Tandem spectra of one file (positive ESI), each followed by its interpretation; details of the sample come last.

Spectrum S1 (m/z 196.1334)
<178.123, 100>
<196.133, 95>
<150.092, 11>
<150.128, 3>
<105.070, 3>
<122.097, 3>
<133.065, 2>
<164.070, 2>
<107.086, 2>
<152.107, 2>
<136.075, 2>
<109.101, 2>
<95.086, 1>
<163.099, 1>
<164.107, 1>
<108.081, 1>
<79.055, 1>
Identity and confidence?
Peaks explained: 178.123 C11H16NO+, 150.092 C9H12NO+. Composition C11H18NO2+; not identified further. tR 6.0 min.

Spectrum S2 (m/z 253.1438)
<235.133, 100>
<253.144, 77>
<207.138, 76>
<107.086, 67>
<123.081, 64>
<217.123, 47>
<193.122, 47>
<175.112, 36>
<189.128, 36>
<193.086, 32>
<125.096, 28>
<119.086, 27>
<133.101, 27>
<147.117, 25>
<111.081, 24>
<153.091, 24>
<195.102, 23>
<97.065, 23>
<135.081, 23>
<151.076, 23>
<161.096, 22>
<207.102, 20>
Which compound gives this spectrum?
Fragment formulas: 235.133 C14H19O3+, 207.138 C13H19O2+, 107.086 C8H11+. C14H21O4+; most likely C14H20O4 as [M+H]+. No structure assigned. tR 6.0 min.

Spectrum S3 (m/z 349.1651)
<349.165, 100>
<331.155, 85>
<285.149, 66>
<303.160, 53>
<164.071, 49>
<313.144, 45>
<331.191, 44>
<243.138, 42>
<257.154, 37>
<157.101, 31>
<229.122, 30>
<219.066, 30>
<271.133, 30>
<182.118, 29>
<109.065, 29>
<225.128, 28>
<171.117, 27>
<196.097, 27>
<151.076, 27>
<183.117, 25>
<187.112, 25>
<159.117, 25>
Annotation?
Composition C19H25O6+; not identified further. tR 6.1 min.

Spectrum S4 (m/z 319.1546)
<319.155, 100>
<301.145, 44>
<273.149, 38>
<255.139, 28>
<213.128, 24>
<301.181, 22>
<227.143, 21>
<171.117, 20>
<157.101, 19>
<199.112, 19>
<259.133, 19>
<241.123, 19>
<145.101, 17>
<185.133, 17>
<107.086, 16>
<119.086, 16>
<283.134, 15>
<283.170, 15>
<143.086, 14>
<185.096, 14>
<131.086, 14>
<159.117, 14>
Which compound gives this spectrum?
Composition C18H23O5+; not identified further. tR 6.1 min.

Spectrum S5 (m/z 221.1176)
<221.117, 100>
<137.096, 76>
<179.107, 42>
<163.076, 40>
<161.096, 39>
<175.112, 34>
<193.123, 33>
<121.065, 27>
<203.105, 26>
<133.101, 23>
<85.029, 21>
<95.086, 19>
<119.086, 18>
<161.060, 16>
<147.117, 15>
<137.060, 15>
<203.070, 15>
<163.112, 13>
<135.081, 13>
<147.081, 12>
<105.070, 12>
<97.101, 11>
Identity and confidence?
Composition C13H17O3+; not identified further. tR 6.1 min.

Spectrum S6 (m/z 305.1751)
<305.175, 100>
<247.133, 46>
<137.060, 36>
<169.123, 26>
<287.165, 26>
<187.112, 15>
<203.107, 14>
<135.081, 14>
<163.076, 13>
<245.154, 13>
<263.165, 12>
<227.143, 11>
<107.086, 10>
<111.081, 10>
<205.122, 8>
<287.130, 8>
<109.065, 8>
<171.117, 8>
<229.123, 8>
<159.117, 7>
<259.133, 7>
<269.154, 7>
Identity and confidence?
Composition C18H25O4+; not identified further. tR 6.2 min.

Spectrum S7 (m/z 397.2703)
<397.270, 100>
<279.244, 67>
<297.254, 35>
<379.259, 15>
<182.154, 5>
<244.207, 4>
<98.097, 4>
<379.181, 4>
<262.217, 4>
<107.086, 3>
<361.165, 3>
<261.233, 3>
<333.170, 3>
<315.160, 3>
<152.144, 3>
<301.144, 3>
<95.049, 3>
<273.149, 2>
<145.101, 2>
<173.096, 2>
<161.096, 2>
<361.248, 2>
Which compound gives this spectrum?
C21H37N2O5+; most likely C21H36N2O5 as [M+H]+. No structure assigned. tR 6.2 min.

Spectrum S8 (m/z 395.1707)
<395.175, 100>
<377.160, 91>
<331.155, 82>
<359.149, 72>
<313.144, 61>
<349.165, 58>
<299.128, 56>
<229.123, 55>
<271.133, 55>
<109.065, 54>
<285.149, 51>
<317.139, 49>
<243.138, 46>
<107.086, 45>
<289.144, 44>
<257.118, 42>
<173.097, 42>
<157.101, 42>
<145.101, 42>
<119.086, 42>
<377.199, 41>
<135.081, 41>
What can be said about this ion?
Not annotated. tR 6.3 min.

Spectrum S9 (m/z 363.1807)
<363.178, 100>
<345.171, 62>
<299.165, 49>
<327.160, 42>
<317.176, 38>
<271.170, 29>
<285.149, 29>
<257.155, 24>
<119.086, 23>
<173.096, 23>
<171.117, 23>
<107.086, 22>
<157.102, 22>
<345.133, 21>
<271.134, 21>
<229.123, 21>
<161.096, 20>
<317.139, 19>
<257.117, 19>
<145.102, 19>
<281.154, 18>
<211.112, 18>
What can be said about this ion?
Unknown. tR 6.3 min.

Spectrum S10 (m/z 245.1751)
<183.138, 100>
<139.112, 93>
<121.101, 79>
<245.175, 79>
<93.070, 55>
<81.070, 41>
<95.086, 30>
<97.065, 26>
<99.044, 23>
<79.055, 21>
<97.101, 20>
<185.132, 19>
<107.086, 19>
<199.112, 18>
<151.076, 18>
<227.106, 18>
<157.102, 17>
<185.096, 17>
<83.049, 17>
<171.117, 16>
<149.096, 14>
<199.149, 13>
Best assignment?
Main product ions: 183.138 C11H19O2+, 139.112 C9H15O+, 121.101 C9H13+, 95.086 C7H11+, 93.070 C7H9+, 81.070 C6H9+. Composition C13H25O4+; not identified further. tR 6.3 min.

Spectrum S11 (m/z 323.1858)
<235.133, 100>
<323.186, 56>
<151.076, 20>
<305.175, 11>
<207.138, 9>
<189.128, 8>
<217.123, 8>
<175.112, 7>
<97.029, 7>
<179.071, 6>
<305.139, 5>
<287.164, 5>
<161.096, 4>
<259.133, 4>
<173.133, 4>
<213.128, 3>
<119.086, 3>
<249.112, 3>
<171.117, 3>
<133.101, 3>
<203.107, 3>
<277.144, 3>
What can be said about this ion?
Composition C18H27O5+; not identified further. tR 6.3 min.

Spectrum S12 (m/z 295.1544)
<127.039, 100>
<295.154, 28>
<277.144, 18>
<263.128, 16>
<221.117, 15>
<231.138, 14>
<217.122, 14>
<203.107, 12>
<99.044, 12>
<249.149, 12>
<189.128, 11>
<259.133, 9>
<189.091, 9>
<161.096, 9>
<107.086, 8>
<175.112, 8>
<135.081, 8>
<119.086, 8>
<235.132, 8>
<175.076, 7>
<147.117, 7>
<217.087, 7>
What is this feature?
C16H23O5+; most likely C16H22O5 as [M+H]+. No structure assigned. tR 6.3 min.

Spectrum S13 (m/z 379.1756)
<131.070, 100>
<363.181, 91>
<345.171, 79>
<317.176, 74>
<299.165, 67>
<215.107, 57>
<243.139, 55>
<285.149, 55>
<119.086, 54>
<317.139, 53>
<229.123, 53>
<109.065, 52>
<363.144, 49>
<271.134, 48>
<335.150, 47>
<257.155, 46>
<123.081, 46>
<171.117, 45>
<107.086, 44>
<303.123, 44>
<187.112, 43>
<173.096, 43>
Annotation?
Fragments: 317.176 C19H25O4+, 299.165 C19H23O3+, 131.070 C6H11O3+. C20H27O7+; most likely C20H26O7 as [M+H]+. No structure assigned. tR 6.3 min.

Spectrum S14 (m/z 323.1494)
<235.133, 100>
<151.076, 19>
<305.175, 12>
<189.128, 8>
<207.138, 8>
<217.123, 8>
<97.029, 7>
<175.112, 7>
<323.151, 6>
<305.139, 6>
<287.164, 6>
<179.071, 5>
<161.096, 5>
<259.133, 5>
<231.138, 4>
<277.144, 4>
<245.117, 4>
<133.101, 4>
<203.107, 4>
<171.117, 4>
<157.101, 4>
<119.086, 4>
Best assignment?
C17H23O6+; most likely C17H22O6 as [M+H]+. No structure assigned. tR 6.3 min.

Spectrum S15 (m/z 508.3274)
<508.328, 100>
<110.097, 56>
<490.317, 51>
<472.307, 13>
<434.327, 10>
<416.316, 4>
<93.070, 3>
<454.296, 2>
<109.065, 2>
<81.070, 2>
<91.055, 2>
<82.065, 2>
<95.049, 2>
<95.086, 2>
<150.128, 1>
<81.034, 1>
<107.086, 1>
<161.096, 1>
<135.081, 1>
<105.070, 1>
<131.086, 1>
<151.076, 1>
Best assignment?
Composition C28H46NO7+; not identified further. tR 6.4 min.

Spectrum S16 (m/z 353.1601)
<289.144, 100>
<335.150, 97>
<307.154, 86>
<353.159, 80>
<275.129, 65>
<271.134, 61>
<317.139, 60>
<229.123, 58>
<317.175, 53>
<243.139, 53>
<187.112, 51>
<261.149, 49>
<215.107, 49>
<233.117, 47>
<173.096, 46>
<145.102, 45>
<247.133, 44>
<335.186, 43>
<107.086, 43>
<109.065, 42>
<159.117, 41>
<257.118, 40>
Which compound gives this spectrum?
Composition C18H25O7+; not identified further. tR 6.4 min.

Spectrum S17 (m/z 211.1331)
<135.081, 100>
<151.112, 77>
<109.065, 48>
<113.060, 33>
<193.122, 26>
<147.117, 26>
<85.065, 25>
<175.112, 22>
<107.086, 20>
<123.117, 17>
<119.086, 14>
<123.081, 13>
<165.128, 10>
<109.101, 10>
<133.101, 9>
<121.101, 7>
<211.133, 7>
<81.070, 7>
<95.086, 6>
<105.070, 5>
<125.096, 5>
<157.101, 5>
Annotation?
Assigned ions: 151.112 C10H15O+, 135.081 C9H11O+, 113.060 C6H9O2+, 109.065 C7H9O+. C12H19O3+; most likely C12H18O3 as [M+H]+. No structure assigned. tR 6.4 min.

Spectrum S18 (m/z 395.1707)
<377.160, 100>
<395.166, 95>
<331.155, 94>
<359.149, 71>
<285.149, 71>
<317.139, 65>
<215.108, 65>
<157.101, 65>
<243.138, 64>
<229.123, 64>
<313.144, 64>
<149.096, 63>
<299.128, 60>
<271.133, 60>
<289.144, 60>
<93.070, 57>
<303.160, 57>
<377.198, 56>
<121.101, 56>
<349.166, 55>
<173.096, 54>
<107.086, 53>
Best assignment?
Unassigned. tR 6.4 min.

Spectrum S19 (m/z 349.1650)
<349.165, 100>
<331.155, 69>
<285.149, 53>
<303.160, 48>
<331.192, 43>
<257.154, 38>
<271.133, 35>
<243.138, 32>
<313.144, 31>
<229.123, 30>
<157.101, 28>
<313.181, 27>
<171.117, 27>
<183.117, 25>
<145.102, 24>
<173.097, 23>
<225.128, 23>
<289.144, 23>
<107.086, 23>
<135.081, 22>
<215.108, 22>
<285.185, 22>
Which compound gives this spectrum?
Composition C19H25O6+; not identified further. tR 6.4 min.

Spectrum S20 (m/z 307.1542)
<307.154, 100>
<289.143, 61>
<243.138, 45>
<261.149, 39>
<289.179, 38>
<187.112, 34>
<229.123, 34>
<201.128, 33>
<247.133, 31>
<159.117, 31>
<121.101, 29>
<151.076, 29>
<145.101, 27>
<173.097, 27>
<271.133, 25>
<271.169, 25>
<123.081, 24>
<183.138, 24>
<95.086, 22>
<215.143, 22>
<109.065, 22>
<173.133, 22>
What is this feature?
Composition C17H23O5+; not identified further. tR 6.4 min.

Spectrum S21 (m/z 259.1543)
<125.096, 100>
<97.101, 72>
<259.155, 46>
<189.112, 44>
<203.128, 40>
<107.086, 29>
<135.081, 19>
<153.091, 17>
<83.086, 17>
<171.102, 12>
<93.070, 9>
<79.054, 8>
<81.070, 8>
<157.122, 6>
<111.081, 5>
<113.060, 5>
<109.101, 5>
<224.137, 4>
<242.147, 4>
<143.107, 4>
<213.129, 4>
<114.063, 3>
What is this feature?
Composition C13H23O5+; not identified further. tR 6.4 min.

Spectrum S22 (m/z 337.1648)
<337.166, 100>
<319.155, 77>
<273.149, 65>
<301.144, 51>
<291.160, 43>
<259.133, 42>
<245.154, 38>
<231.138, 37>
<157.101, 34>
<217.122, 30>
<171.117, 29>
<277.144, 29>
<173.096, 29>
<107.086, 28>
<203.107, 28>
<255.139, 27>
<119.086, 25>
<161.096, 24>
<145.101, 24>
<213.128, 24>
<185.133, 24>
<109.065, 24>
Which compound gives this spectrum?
C18H25O6+; most likely C18H24O6 as [M+H]+. No structure assigned. tR 6.4 min.

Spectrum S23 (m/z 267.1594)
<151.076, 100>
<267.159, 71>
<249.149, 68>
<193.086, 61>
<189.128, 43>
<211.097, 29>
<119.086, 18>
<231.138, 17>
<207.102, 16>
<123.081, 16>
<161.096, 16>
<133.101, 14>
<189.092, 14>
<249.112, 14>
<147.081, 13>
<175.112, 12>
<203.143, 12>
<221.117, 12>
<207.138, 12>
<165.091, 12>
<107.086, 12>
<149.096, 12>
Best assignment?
Composition C15H23O4+; not identified further. tR 6.5 min.

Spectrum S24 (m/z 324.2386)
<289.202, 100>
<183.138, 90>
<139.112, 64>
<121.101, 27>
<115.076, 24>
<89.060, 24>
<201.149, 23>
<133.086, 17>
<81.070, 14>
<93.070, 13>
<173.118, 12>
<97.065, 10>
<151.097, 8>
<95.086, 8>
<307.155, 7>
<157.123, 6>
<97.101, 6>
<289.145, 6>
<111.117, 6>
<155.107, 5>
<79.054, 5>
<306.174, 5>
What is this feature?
C15H34NO6+; most likely C15H30O6 as [M+NH4]+. No structure assigned. tR 6.5 min.
Ranked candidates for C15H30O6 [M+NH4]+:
O=C(CCCCCCCCO)OCCOCCOCCO (in silico) (0.07)
O=C(O)CCCCCCCCOCCOCCOCCO (in silico) (0.03)
none of these (0.90)

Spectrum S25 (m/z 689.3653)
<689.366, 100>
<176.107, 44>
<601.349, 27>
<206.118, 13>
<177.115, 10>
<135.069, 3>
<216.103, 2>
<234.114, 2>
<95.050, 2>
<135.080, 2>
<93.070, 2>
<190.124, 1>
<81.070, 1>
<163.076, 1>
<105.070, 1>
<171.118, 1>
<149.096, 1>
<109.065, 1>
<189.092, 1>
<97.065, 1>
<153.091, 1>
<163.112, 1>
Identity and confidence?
Unknown. tR 6.5 min.

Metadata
Source given for the study: environmental samples
MS platform: Q Exactive
Material: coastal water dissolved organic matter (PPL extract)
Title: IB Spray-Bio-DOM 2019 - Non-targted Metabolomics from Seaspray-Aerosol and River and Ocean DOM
